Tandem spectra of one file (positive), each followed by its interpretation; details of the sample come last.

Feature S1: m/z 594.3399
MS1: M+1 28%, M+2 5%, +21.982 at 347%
60.0810 (50) C3H10N+; 86.0965 (235) C5H12N+; 104.1070 (404) C5H14NO+; 104.9605 (42); 124.9999 (199) C2H6O4P+; 154.9161 (48); 184.0734 (1000); 208.9427 (104); 282.2130 (56); 303.7509 (109); 415.8622 (48); 523.9004 (64); 576.3282 (157) C28H51NO9P+ loss of H2O; 594.3403 (83) C28H53NO10P+ precursor
What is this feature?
Formula C28H52NO10P ([M+H]+), rings plus double bonds: 4. No structure assigned. Eluted at 7.3 min. Energy setting: 40.

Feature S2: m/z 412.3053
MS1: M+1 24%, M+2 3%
60.0810 (89) C3H10N+; 67.0543 (62) C5H7+; 79.0542 (38) C6H7+; 81.0698 (60) C6H9+; 85.0284 (908) C4H5O2+; 93.0699 (37) C7H9+; 95.0855 (52) C7H11+; 121.1012 (38) C9H13+; 144.1018 (44) C7H14NO2+; 145.0495 (54) C6H9O4+; 412.3048 (1000) C23H42NO5+ precursor
Which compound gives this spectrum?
[M+H]+ of CAR 16:2;O, C23H41NO5 (rule-based lipid annotation). The places of the oxygens and of any double bond are not determined. Eluted at 8.0 min. Energy setting: 40.

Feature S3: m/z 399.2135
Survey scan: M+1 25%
121.0283 (48) C7H5O2+; 128.0620 (20); 129.0697 (18) C10H9+; 157.0647 (116) C11H9O+; 208.9449 (28); 213.0545 (345) C13H9O3+; 303.7469 (16); 381.2027 (15) C22H30NaO4+ loss of H2O; 399.2133 (1000) C22H32NaO5+ precursor
Best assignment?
The ion is C22H32NaO5+. Another ion of the same compound would help confirm this. Eluted at 8.1 min. Energy setting: 40.

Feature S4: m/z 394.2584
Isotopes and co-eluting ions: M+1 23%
67.0543 (729) C5H7+; 79.0542 (643) C6H7+; 81.0699 (516) C6H9+; 85.0284 (650) C4H5O2+; 91.0541 (1000) C7H7+; 93.0699 (792) C7H9+; 95.0493 (287) C6H7O+; 95.0856 (303) C7H11+; 105.0698 (687) C8H9+; 107.0490 (347) C7H7O+; 107.0856 (418) C8H11+; 109.0652 (255) C7H9O+; 117.0699 (387) C9H9+; 119.0857 (400) C9H11+; 129.0695 (209) C10H9+; 131.0857 (267) C10H11+; 133.1011 (251) C10H13+; 135.0804 (317) C9H11O+; 163.0750 (231) C10H11O2+; 208.9492 (219); 209.1170 (220) C12H17O3+; 303.7532 (393)
Best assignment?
The ion is C22H36NO5+. Eluted at 8.1 min. Energy setting: 40.

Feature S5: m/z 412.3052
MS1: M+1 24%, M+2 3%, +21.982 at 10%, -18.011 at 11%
60.0809 (90) C3H10N+; 69.9754 (41); 79.0542 (47) C6H7+; 81.0698 (71) C6H9+; 85.0283 (948) C4H5O2+; 93.0216 (45); 93.0699 (46) C7H9+; 107.0856 (43) C8H11+; 109.8563 (45); 135.1168 (46) C10H15+; 137.0460 (41); 145.0494 (53) C6H9O4+; 148.0036 (55); 168.8944 (46); 256.8758 (44); 269.8589 (45); 303.7512 (134); 376.7654 (43); 410.2843 (45); 412.3046 (1000) C23H42NO5+ precursor
Which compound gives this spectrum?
Lipid: CAR 16:2;O (C23H41NO5, [M+H]+). Eluted at 8.1 min. Energy setting: 40.

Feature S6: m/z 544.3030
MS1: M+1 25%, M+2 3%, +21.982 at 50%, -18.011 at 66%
60.0810 (78) C3H10N+; 86.0964 (276) C5H12N+; 104.1069 (552) C5H14NO+; 105.9571 (43); 124.9999 (196) C2H6O4P+; 167.9460 (42); 184.0732 (1000); 191.1559 (41); 303.7516 (141); 326.2121 (41); 526.2918 (261) C27H45NO7P+ loss of H2O
Which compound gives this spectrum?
Formula C27H46NO8P ([M+H]+), rings plus double bonds: 6. No structure assigned. Eluted at 8.1 min. Energy setting: 40.

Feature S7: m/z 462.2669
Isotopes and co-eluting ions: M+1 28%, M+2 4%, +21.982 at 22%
93.0698 (113) C7H9+; 95.0855 (102) C7H11+; 105.0698 (141) C8H9+; 107.0854 (112) C8H11+; 119.0855 (152) C9H11+; 126.0218 (663) C2H8NO3S+; 131.0856 (104) C10H11+; 133.1011 (138) C10H13+; 145.1010 (126) C11H13+; 157.1011 (169) C12H13+; 159.1168 (160) C12H15+; 183.1169 (119) C14H15+; 185.1324 (104) C14H17+; 199.1480 (191) C15H19+; 208.0638 (158) C7H14NO4S+; 209.1322 (304) C16H17+; 213.1637 (143) C16H21+; 227.1430 (206) C16H19O+; 227.1786 (144) C17H23+; 319.2413 (323) C24H31+; 337.2517 (732) C24H33O+; 462.2664 (1000) C26H40NO4S+ precursor
What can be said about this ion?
Tentative composition C26H40NO4S+. May be an in-source fragment. Eluted at 8.2 min. Energy setting: 40.

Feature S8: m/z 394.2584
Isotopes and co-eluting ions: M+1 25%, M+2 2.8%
55.0545 (153) C4H7+; 60.0810 (160) C3H10N+; 67.0543 (367) C5H7+; 79.0542 (497) C6H7+; 81.0335 (430) C5H5O+; 81.0698 (439) C6H9+; 85.0284 (1000) C4H5O2+; 91.0542 (615) C7H7+; 93.0698 (522) C7H9+; 95.0490 (228) C6H7O+; 95.0855 (154) C7H11+; 105.0697 (350) C8H9+; 107.0853 (173) C8H11+; 109.0647 (180) C7H9O+; 117.0697 (327) C9H9+; 119.0854 (214) C9H11+; 121.1012 (152) C9H13+; 129.0697 (180) C10H9+; 131.0853 (274) C10H11+; 133.1011 (160) C10H13+; 135.0802 (219) C9H11O+; 303.7520 (154)
Which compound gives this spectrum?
CAR 15:4;O, C22H35NO5, [M+H]+; acylcarnitine by its class-specific fragments. The places of the oxygens and of any double bond are not determined. Eluted at 8.2 min. Energy setting: 40.

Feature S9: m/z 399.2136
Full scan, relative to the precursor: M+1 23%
145.1013 (13) C11H13+; 157.0645 (31) C11H9O+; 163.0393 (18) C9H7O3+; 181.0473 (14) C7H10NaO4+; 213.0545 (122) C13H9O3+; 279.8516 (11); 303.7476 (32); 357.0174 (10); 357.1531 (11); 381.2012 (13); 381.2920 (12); 399.2131 (1000) C22H32NaO5+ precursor
Identity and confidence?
The ion is C22H32NaO5+. Another ion of the same compound would help confirm this. Eluted at 8.2 min. Energy setting: 40.

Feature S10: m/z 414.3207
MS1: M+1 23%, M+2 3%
60.0809 (80) C3H10N+; 85.0283 (1000) C4H5O2+; 95.0854 (41) C7H11+; 119.0854 (66) C9H11+; 145.0496 (50) C6H9O4+; 414.3203 (973) C23H44NO5+ precursor
What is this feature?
Fragments are those of a acylcarnitine. Mass fits CAR 16:1;O, C23H43NO5, as [M+H]+. The places of the oxygens and of any double bond are not determined. Eluted at 8.3 min. Energy setting: 40.

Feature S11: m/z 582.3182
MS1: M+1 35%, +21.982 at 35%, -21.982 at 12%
60.0809 (46) C3H10N+; 86.0964 (253) C5H12N+; 98.9841 (40) H4O4P+; 104.1069 (62) C5H14NO+; 124.9998 (264) C2H6O4P+; 184.0732 (1000); 582.3176 (42) C30H49NO8P+ precursor
Annotation?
Tentative composition C30H49NO8P+. Eluted at 8.3 min. Energy setting: 40.

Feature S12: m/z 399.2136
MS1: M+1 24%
121.0283 (11) C7H5O2+; 129.0696 (11) C10H9+; 142.8753 (10); 157.0647 (17) C11H9O+; 181.0475 (15) C7H10NaO4+; 213.0545 (87) C13H9O3+; 303.7584 (29); 304.1362 (8); 376.1438 (11); 399.2133 (1000) C22H32NaO5+ precursor
Which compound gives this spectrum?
The ion is C22H32NaO5+. Another ion of the same compound would help confirm this. Eluted at 8.3 min. Energy setting: 40.

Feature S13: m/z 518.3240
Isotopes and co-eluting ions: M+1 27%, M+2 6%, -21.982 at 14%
86.0964 (295) C5H12N+; 104.1069 (107) C5H14NO+; 124.9998 (158) C2H6O4P+; 184.0732 (1000); 303.7539 (81); 518.3217 (65) C26H49NO7P+ precursor
Identity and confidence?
LPC 18:3, C26H48NO7P, [M+H]+; lysophosphatidylcholine by its class-specific fragments. Double-bond position and branching are not determined. Eluted at 8.3 min. Energy setting: 40.

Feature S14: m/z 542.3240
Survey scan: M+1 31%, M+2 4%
60.0809 (54) C3H10N+; 86.0964 (212) C5H12N+; 104.1069 (187) C5H14NO+; 124.9999 (166) C2H6O4P+; 184.0733 (1000); 542.3253 (69) C28H49NO7P+ precursor
Annotation?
Lipid: LPC 20:5 (C28H48NO7P, [M+H]+). The chain is known only by its carbons and double bonds. Eluted at 8.4 min. Energy setting: 40.

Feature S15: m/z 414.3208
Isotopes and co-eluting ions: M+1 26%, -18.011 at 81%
60.0809 (96) C3H10N+; 81.0698 (50) C6H9+; 85.0284 (1000) C4H5O2+; 95.0855 (59) C7H11+; 119.0855 (117) C9H11+; 144.1017 (42) C7H14NO2+; 145.0496 (49) C6H9O4+; 414.3206 (985) C23H44NO5+ precursor
What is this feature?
[M+H]+ of CAR 16:1;O, C23H43NO5 (rule-based lipid annotation). Eluted at 8.4 min. Energy setting: 40.

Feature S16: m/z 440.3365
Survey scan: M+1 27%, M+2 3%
60.0809 (92) C3H10N+; 67.0543 (51) C5H7+; 81.0698 (60) C6H9+; 85.0284 (942) C4H5O2+; 95.0854 (56) C7H11+; 144.1019 (47) C7H14NO2+; 440.3359 (1000) C25H46NO5+ precursor
Which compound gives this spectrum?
CAR 18:2;O, C25H45NO5, [M+H]+; acylcarnitine by its class-specific fragments. Eluted at 8.4 min. Energy setting: 40.

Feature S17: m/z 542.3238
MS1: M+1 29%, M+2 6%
60.0810 (102) C3H10N+; 86.0964 (384) C5H12N+; 104.1069 (719) C5H14NO+; 124.9998 (238) C2H6O4P+; 184.0733 (1000); 524.3140 (53) C28H47NO6P+ loss of H2O; 542.3249 (255) C28H49NO7P+ precursor
Identity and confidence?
Fragments are those of a lysophosphatidylcholine. Mass fits LPC 20:5, C28H48NO7P, as [M+H]+. Eluted at 8.5 min. Energy setting: 40.

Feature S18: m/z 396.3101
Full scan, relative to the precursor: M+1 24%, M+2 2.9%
60.0809 (65) C3H10N+; 67.0543 (47) C5H7+; 81.0698 (63) C6H9+; 85.0284 (1000) C4H5O2+; 95.0855 (40) C7H11+; 337.2362 (105) C20H33O4+ loss of C3H9N; 396.3100 (701) C23H42NO4+ precursor
Identity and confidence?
CAR 16:2, C23H41NO4, [M+H]+; acylcarnitine by its class-specific fragments. Eluted at 8.5 min. Energy setting: 40.

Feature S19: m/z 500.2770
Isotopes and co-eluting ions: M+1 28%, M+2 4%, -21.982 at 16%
62.0602 (280) C2H8NO+; 67.0543 (261) C5H7+; 79.0542 (185) C6H7+; 81.0699 (173) C6H9+; 91.0542 (332) C7H7+; 93.0701 (125) C7H9+; 95.0857 (188) C7H11+; 105.0698 (162) C8H9+; 106.8472 (129); 117.0699 (351) C9H9+; 118.0014 (130); 119.0855 (209) C9H11+; 131.0855 (573) C10H11+; 141.0696 (141) C11H9+; 184.0733 (332); 201.1634 (199) C15H21+; 208.9429 (242); 243.2099 (183) C18H27+; 267.2097 (311) C20H27+; 285.2211 (498) C20H29O+; 303.7565 (241); 359.2566 (1000) C23H35O3+
Best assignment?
The ion is C25H43NO7P+. Likely class: Glycerophospholipids. Eluted at 8.6 min. Energy setting: 40.

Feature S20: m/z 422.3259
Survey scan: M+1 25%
54.9100 (35); 60.0810 (99) C3H10N+; 63.9227 (33); 67.0543 (182) C5H7+; 79.0542 (68) C6H7+; 80.0737 (33); 81.0698 (138) C6H9+; 85.0284 (717) C4H5O2+; 93.0698 (49) C7H9+; 95.0855 (103) C7H11+; 98.9841 (74); 109.1014 (47) C8H13+; 144.1020 (64) C7H14NO2+; 155.0104 (68); 183.0417 (97); 195.1228 (42); 208.9453 (71); 303.7600 (83); 366.7631 (42); 422.3256 (1000) C25H44NO4+ precursor
Best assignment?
The ion is C25H44NO4+. Eluted at 8.6 min. Energy setting: 40.

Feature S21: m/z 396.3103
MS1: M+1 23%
60.0810 (57) C3H10N+; 67.0542 (51) C5H7+; 81.0698 (67) C6H9+; 85.0284 (1000) C4H5O2+; 95.0854 (75) C7H11+; 109.1010 (50) C8H13+; 303.7577 (55); 337.2360 (68) C20H33O4+ loss of C3H9N; 396.3100 (556) C23H42NO4+ precursor
Identity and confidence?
Level 3: CAR 16:2 | C23H41NO4 | [M+H]+. Eluted at 8.6 min. Energy setting: 40.

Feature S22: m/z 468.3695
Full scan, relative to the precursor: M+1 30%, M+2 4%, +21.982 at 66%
60.0809 (74) C3H10N+; 67.0543 (129) C5H7+; 69.0700 (62) C5H9+; 79.0541 (57) C6H7+; 81.0699 (154) C6H9+; 85.0283 (407) C4H5O2+; 86.0965 (67) C5H12N+; 95.0854 (65) C7H11+; 132.9043 (50); 178.1053 (54); 184.0732 (127); 187.1992 (54); 208.9427 (83); 239.1488 (61); 262.0153 (51); 303.7516 (108); 463.9885 (52); 468.3676 (1000) C27H50NO5+ precursor
What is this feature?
Fragments are those of a acylcarnitine. Mass fits CAR 20:2;O, C27H49NO5, as [M+H]+. Only the carbons, unsaturation and extra oxygens of the chain are known. Eluted at 8.6 min. Energy setting: 40.

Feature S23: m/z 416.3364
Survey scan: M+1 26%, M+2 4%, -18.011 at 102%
60.0810 (85) C3H10N+; 85.0284 (1000) C4H5O2+; 144.1019 (43) C7H14NO2+; 145.0495 (42) C6H9O4+; 416.3361 (899) C23H46NO5+ precursor
Identity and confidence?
acylcarnitine; CAR 16:0;O; C23H45NO5; [M+H]+. Eluted at 8.7 min. Energy setting: 40.

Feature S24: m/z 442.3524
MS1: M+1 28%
60.0809 (90) C3H10N+; 85.0283 (1000) C4H5O2+; 144.1019 (43) C7H14NO2+; 145.0494 (45) C6H9O4+; 442.3514 (979) C25H48NO5+ precursor
Which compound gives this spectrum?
Lipid: CAR 18:1;O (C25H47NO5, [M+H]+). The places of the oxygens and of any double bond are not determined. Eluted at 8.7 min. Energy setting: 40.

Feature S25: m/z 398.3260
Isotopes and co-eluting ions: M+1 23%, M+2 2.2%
60.0810 (100) C3H10N+; 85.0284 (1000) C4H5O2+; 184.0734 (55); 213.0546 (46); 339.2522 (51) C20H35O4+ loss of C3H9N; 398.3258 (677) C23H44NO4+ precursor
What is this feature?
Fragments are those of a acylcarnitine. Mass fits CAR 16:1, C23H43NO4, as [M+H]+. Eluted at 8.7 min. Energy setting: 40.

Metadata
Source: Homo sapiens
Acquired on: Thermo Q Exactive HF-X Orbitrap
Sample: material: monocytes (cultured cells); treatment: beta-glucan; method: reversed phase C18, positive mode; chromatography: Reversed phase; ACQUITY UPLC BEH C18 (100 x 2.1mm,1.7um); sample source: Cultured cells
Study: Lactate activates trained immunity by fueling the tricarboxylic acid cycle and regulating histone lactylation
